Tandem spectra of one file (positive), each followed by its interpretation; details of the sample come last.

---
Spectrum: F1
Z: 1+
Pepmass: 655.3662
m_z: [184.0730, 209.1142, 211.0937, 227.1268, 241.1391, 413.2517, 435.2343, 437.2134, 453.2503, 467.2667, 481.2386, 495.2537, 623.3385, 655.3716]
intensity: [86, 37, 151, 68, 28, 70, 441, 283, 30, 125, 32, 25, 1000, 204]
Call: Ion C32H56NaO12+, likely [M+Na]+ of C32H56O12; structure open. Eluted at 555 s.
Peaks:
- m/z 211.0937 C9H16NaO4+
- m/z 227.1268 C12H19O4+
- m/z 413.2517 C22H37O7+
- m/z 435.2343 C22H36NaO7+
- m/z 437.2134 C21H34NaO8+
- m/z 623.3385 C31H52NaO11+ (CH4O lost)
- m/z 655.3716 C32H56NaO12+ (precursor)

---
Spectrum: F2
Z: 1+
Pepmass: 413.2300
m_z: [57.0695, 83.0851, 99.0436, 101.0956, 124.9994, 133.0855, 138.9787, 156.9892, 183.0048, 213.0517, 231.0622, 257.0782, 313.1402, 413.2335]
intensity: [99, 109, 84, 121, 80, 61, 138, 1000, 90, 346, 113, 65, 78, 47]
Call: Ion C18H38O8P+, likely [M+H]+ of C18H37O8P; structure open. Eluted at 571 s.
Peaks:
- m/z 57.0695 C4H9+
- m/z 83.0851 C6H11+
- m/z 99.0436 C5H7O2+
- m/z 101.0956 C6H13O+
- m/z 124.9994 C2H6O4P+
- m/z 133.0855 C6H13O3+
- m/z 138.9787 C2H4O5P+
- m/z 156.9892 C2H6O6P+
- m/z 183.0048 C4H8O6P+
- m/z 213.0517 C6H14O6P+
- m/z 231.0622 C6H16O7P+
- m/z 257.0782 C8H18O7P+
- m/z 313.1402 C12H26O7P+
Ranked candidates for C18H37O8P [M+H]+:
- CCCCOCCOP(=O)(OCCOCCCC)OCC(=O)OCCCC (in silico): 0.17
- something else: 0.83

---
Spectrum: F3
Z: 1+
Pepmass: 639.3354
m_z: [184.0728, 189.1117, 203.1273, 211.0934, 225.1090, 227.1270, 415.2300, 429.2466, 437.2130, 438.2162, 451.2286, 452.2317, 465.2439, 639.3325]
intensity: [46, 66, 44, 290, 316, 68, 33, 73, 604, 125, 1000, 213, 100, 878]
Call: Ion C31H52NaO12+, likely [M+Na]+ of C31H52O12; structure open. Likely class: Glycerolipids. Eluted at 572 s.
Peaks:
- m/z 189.1117 C9H17O4+
- m/z 203.1273 C10H19O4+
- m/z 211.0934 C9H16NaO4+
- m/z 225.1090 C10H18NaO4+
- m/z 227.1270 C12H19O4+
- m/z 429.2466 C22H37O8+
- m/z 437.2130 C21H34NaO8+
- m/z 451.2286 C22H36NaO8+
- m/z 465.2439 C23H38NaO8+
- m/z 639.3325 C31H52NaO12+ (precursor)

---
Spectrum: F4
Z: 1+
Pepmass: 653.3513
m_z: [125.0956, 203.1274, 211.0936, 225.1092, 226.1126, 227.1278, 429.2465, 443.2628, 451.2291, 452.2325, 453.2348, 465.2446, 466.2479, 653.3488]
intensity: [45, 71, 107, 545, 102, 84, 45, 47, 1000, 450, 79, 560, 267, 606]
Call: Ion C32H54NaO12+, likely [M+Na]+ of C32H54O12; structure open. Eluted at 581 s.
Peaks:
- m/z 125.0956 C8H13O+
- m/z 203.1274 C10H19O4+
- m/z 211.0936 C9H16NaO4+
- m/z 225.1092 C10H18NaO4+
- m/z 227.1278 C12H19O4+
- m/z 429.2465 C22H37O8+
- m/z 443.2628 C23H39O8+
- m/z 451.2291 C22H36NaO8+
- m/z 465.2446 C23H38NaO8+
- m/z 653.3488 C32H54NaO12+ (precursor)

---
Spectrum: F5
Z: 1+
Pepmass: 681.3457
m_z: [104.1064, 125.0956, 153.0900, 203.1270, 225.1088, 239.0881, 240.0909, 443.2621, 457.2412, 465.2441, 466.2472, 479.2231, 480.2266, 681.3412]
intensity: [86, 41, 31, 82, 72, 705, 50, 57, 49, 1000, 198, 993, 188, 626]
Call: Unknown. Eluted at 585 s.

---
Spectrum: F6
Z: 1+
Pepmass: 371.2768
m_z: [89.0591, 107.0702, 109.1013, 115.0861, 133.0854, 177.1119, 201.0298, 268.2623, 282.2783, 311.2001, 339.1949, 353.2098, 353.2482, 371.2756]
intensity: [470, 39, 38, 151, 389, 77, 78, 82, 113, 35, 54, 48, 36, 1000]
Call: Ion C19H40NaO5+, likely [M+Na]+ of C19H40O5; structure open. Likely class: Organooxygen compounds. This ion alone may not settle the call. Eluted at 593 s.
Peaks:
- m/z 107.0702 C4H11O3+
- m/z 109.1013 C8H13+
- m/z 371.2756 C19H40NaO5+ (precursor)

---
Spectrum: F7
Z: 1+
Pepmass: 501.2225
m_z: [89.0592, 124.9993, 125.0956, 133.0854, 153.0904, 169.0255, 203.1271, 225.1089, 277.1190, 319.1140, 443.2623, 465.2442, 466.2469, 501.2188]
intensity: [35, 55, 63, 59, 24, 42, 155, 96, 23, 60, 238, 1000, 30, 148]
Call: Ion C23H39ClNaO8+, likely [M+Na]+ of C23H39ClO8; structure open. Likely class: Carboxylic acids and derivatives. Eluted at 594 s.
Peaks:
- m/z 125.0956 C8H13O+
- m/z 133.0854 C6H13O3+
- m/z 203.1271 C10H19O4+
- m/z 225.1089 C10H18NaO4+
- m/z 319.1140 C11H24ClO8+
- m/z 443.2623 C23H39O8+ (ClNa lost)
- m/z 465.2442 C23H38NaO8+ (HCl lost)
- m/z 501.2188 C23H39ClNaO8+ (precursor)
Ranked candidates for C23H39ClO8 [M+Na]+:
- COC(=O)CCCCCCCC(=O)OCC(CCl)OC(=O)CCCCCCCC(=O)OC (in silico): 0.13
- COC(=O)CCCCCCCC(=O)OCC(Cl)COC(=O)CCCCCCCC(=O)OC (in silico): 0.04
- something else: 0.83

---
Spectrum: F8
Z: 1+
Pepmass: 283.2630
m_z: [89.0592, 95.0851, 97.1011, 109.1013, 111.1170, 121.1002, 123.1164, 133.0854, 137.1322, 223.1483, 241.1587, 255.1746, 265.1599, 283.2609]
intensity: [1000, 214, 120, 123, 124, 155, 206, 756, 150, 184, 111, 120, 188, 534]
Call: The ion is C18H35O2+. May be an in-source fragment. Eluted at 594 s.
Peaks:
- m/z 95.0851 C7H11+
- m/z 97.1011 C7H13+
- m/z 109.1013 C8H13+
- m/z 111.1170 C8H15+
- m/z 121.1002 C9H13+
- m/z 123.1164 C9H15+
- m/z 137.1322 C10H17+
- m/z 283.2609 C18H35O2+ (precursor)

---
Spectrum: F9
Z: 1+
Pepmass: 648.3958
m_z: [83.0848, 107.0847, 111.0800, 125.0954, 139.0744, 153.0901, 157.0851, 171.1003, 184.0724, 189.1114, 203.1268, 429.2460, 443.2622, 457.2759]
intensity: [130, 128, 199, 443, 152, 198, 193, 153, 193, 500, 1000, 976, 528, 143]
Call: Ion C32H58NO12+, likely [M+NH4]+ of C32H54O12; structure open. Eluted at 608 s.
Peaks:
- m/z 83.0848 C6H11+
- m/z 107.0847 C8H11+
- m/z 111.0800 C7H11O+
- m/z 125.0954 C8H13O+
- m/z 139.0744 C8H11O2+
- m/z 153.0901 C9H13O2+
- m/z 157.0851 C8H13O3+
- m/z 171.1003 C9H15O3+
- m/z 184.0724 C9H12O4+•
- m/z 189.1114 C9H17O4+
- m/z 203.1268 C10H19O4+
- m/z 429.2460 C22H37O8+
- m/z 443.2622 C23H39O8+

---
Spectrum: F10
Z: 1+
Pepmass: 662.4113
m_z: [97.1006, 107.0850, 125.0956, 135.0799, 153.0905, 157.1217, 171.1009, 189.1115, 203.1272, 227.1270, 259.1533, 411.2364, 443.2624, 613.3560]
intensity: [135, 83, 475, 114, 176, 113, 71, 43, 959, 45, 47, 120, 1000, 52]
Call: Ion C33H60NO12+, likely [M+NH4]+ of C33H56O12; structure open. Eluted at 614 s.
Peaks:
- m/z 97.1006 C7H13+
- m/z 107.0850 C8H11+
- m/z 125.0956 C8H13O+
- m/z 135.0799 C9H11O+
- m/z 153.0905 C9H13O2+
- m/z 157.1217 C9H17O2+
- m/z 171.1009 C9H15O3+
- m/z 189.1115 C9H17O4+
- m/z 203.1272 C10H19O4+
- m/z 227.1270 C12H19O4+
- m/z 259.1533 C13H23O5+
- m/z 411.2364 C22H35O7+
- m/z 443.2624 C23H39O8+
- m/z 613.3560 C32H53O11+ (CH7NO lost)
Ranked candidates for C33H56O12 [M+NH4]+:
- COC(=O)CCCCCCCC(=O)OCC(COC(=O)CCCCCCCC(=O)OC)OC(=O)CCCCCCCC(=O)OC (in silico): 0.17
- something else: 0.83

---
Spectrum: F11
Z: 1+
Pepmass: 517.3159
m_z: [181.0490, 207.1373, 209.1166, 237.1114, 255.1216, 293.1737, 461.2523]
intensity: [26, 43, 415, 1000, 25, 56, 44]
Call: Ion C30H45O7+, likely [M+H]+ of C30H44O7; structure open. Eluted at 630 s.
Peaks:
- m/z 207.1373 C13H19O2+
- m/z 209.1166 C12H17O3+
- m/z 237.1114 C13H17O4+
- m/z 293.1737 C17H25O4+
- m/z 461.2523 C26H37O7+ (C4H8 lost)

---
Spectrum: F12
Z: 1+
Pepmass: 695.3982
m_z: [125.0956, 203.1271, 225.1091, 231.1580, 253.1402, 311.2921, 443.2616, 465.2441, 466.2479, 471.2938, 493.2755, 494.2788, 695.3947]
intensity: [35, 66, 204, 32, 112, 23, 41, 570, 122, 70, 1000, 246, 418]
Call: Ion C35H60NaO12+, likely [M+Na]+ of C35H60O12; structure open. Likely class: Glycerolipids. This ion alone may not settle the call. Eluted at 631 s.
Peaks:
- m/z 203.1271 C10H19O4+
- m/z 225.1091 C10H18NaO4+
- m/z 253.1402 C12H22NaO4+
- m/z 443.2616 C23H39O8+
- m/z 465.2441 C23H38NaO8+
- m/z 471.2938 C25H43O8+
- m/z 493.2755 C25H42NaO8+
- m/z 695.3947 C35H60NaO12+ (precursor)

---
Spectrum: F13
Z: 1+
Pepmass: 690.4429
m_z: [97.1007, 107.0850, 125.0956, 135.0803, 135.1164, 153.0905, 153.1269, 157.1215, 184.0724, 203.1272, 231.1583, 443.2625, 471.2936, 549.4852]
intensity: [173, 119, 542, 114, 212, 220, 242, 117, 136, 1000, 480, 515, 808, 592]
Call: Ion C35H64NO12+, likely [M+NH4]+ of C35H60O12; structure open. Likely class: Glycerolipids. Eluted at 632 s.
Peaks:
- m/z 97.1007 C7H13+
- m/z 107.0850 C8H11+
- m/z 125.0956 C8H13O+
- m/z 135.0803 C9H11O+
- m/z 135.1164 C10H15+
- m/z 153.0905 C9H13O2+
- m/z 153.1269 C10H17O+
- m/z 157.1215 C9H17O2+
- m/z 184.0724 C9H12O4+•
- m/z 203.1272 C10H19O4+
- m/z 231.1583 C12H23O4+
- m/z 443.2625 C23H39O8+
- m/z 471.2936 C25H43O8+

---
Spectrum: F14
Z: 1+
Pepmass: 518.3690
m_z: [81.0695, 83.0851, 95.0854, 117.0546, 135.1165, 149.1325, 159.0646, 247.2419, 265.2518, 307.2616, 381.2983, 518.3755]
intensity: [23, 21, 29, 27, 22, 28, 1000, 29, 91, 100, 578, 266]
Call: Ion C27H52NO8+, likely [M+NH4]+ of C27H48O8; structure open. Eluted at 651 s.
Peaks:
- m/z 159.0646 C7H11O4+
- m/z 265.2518 C18H33O+
- m/z 307.2616 C20H35O2+
- m/z 381.2983 C23H41O4+
Ranked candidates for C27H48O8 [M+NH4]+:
- 2,3-diacetyloxypropyl 12-acetyloxyoctadecanoate, CCCCCCC(CCCCCCCCCCC(=O)OCC(COC(C)=O)OC(C)=O)OC(C)=O: 0.45
- 1,3-diacetyloxypropan-2-yl 12-acetyloxyoctadecanoate, CCCCCCC(CCCCCCCCCCC(=O)OC(COC(C)=O)COC(C)=O)OC(C)=O: 0.07
- CCCCCCCC(CCCCCCCCCC(=O)OCC(COC(C)=O)OC(C)=O)OC(C)=O: 0.06
- 2,3-diacetyloxypropyl 9-acetyloxyoctadecanoate, CCCCCCCCCC(CCCCCCCC(=O)OCC(COC(C)=O)OC(C)=O)OC(C)=O: 0.04
- 1,3-diacetyloxypropan-2-yl 10-acetyloxyoctadecanoate, CCCCCCCCC(CCCCCCCCC(=O)OC(COC(C)=O)COC(C)=O)OC(C)=O: 0.03
- something else: 0.35

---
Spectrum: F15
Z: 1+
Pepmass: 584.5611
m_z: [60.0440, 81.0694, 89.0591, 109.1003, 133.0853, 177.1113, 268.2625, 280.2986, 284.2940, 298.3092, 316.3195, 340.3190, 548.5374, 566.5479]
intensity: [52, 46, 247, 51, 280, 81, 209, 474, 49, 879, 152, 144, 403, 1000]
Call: Ion C36H74NO4+, likely [M+H]+ of C36H73NO4; structure open. Likely class: Sphingolipids. Eluted at 653 s.
Peaks:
- m/z 60.0440 C2H6NO+
- m/z 81.0694 C6H9+
- m/z 109.1003 C8H13+
- m/z 268.2625 C17H34NO+
- m/z 280.2986 C19H38N+
- m/z 284.2940 C18H38NO+
- m/z 298.3092 C19H40NO+
- m/z 316.3195 C19H42NO2+
- m/z 340.3190 C21H42NO2+
- m/z 548.5374 C36H70NO2+ (2 H2O lost)
- m/z 566.5479 C36H72NO3+ (H2O lost)

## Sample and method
Source given for the study: environmental samples
Acquired on: LTQ Orbitrap Elite
Material: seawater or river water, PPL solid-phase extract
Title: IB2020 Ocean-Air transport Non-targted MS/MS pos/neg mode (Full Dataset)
